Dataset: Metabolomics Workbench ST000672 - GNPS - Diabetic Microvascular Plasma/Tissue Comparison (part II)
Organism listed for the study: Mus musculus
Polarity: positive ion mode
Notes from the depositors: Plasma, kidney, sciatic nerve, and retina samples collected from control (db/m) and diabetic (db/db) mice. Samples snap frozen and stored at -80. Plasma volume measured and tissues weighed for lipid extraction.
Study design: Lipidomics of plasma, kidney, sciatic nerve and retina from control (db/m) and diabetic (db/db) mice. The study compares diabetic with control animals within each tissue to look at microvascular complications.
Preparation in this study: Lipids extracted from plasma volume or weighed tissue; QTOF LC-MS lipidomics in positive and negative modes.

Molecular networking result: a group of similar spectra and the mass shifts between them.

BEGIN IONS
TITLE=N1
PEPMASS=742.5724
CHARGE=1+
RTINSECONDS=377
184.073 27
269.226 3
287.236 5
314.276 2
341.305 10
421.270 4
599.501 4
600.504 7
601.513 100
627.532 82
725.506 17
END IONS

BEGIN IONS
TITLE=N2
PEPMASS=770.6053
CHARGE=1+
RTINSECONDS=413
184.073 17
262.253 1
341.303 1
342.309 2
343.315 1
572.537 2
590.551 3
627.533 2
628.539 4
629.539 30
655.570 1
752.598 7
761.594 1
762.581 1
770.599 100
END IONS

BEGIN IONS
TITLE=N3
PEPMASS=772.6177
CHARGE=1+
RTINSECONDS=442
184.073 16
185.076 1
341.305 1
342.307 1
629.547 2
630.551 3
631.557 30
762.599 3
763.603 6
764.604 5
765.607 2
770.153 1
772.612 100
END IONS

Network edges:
N3 - N2: 2.012 (+H2)
N2 - N1: 28.033 (+C2H4)

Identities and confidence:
N2: Lipid: PC O-36:3 (C44H84NO7P, [M+H]+).
N3: Lipid: PC O-36:2 (C44H86NO7P, [M+H]+).
N1: Formula only (level 4): C42H80NO7P, [M+H]+.
